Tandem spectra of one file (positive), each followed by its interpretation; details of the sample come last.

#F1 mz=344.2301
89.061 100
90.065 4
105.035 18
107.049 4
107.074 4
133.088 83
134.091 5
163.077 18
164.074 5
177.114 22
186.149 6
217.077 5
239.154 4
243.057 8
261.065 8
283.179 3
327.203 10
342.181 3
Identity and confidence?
C14H30O8, seen as [M+NH4]+; assigned to heptaethylene glycol, OCCOCCOCCOCCOCCOCCOCCO. Class: Organooxygen compounds. Estimated probability 0.91. RT 2.6 min.
Assigned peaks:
m/z 89.061 C4H9O2+ from *CCOCCO
m/z 105.035 C7H5O+
m/z 133.088 C6H13O3+ from *CCOCCOCCO
m/z 163.077 C10H11O2+
m/z 177.114 C8H17O4+ from *CCOCCOCCOCCO
m/z 186.149 C10H20NO2+
m/z 327.203 C14H31O8+
Possible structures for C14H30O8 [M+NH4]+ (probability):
heptaethylene glycol, OCCOCCOCCOCCOCCOCCOCCO: 91%
something else: 9%

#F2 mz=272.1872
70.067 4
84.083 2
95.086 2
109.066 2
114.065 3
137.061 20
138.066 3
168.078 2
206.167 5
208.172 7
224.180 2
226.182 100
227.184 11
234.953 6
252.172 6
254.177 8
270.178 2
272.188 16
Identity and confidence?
Likely formula C14H25NO4 ([M+H]+, ion C14H26NO4+). Class: Carboxylic acids and derivatives. Estimated probability 0.83. RT 2.8 min.
Assigned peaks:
m/z 70.067 C4H8N+
m/z 137.061 C8H9O2+
m/z 208.172 C13H22NO+
m/z 226.182 C13H24NO2+
m/z 254.177 C14H24NO3+
m/z 272.188 C14H26NO4+ (precursor)

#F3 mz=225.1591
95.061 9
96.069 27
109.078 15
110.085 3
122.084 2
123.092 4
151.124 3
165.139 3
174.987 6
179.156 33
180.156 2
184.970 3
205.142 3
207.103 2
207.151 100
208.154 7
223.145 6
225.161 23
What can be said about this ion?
Likely formula C12H20N2O2 ([M+H]+, ion C12H21N2O2+). Estimated probability 0.98. RT 2.8 min.
Assigned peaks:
m/z 95.061 C5H7N2+
m/z 109.078 C6H9N2+
m/z 123.092 C7H11N2+
m/z 179.156 C11H19N2+
m/z 207.151 C12H19N2O+
m/z 225.161 C12H21N2O2+ (precursor)
Possible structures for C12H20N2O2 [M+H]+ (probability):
8-(1-methylimidazol-2-yl)octanoic acid, Cn1ccnc1CCCCCCCC(=O)O: 50%
something else: 50%

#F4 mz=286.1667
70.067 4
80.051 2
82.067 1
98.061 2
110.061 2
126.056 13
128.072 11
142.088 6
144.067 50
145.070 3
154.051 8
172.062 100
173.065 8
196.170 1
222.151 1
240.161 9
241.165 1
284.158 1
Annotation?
Likely formula C14H23NO5 ([M+H]+, ion C14H24NO5+). Class: Carboxylic acids and derivatives. Estimated probability 0.97. RT 2.7 min.
Assigned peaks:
m/z 126.056 C6H8NO2+
m/z 128.072 C6H10NO2+
m/z 142.088 C7H12NO2+
m/z 144.067 C6H10NO3+
m/z 154.051 C7H8NO3+
m/z 172.062 C7H10NO4+
m/z 240.161 C13H22NO3+

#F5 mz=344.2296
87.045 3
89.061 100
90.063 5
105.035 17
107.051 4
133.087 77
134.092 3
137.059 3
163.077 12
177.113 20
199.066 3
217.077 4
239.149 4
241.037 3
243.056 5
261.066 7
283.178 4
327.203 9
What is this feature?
C14H30O8, seen as [M+NH4]+; assigned to heptaethylene glycol, OCCOCCOCCOCCOCCOCCOCCO. Class: Organooxygen compounds. Estimated probability 0.92. RT 2.6 min.
Assigned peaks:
m/z 89.061 C4H9O2+ from *CCOCCO
m/z 105.035 C7H5O+
m/z 133.087 C6H13O3+ from *CCOCCOCCO
m/z 163.077 C10H11O2+
m/z 177.113 C8H17O4+ from *CCOCCOCCOCCO
m/z 283.178 C12H27O7+ from *OCCOCCOCCOCCOCCOCCO
m/z 327.203 C14H31O8+
Possible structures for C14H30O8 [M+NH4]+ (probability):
heptaethylene glycol, OCCOCCOCCOCCOCCOCCOCCO: 92%
something else: 8%

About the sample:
Species: Homo sapiens
Instrument: impact
Run details: clinical group: healthy; material: feces; method: C18 reverse phase, positive ESI, Bruker Maxis Impact; extract: methanol-water (1:1)
Data set: SEED Grants - - Fecal
Tags: GNPS, SEED Grants, Metabolomics, Fecal
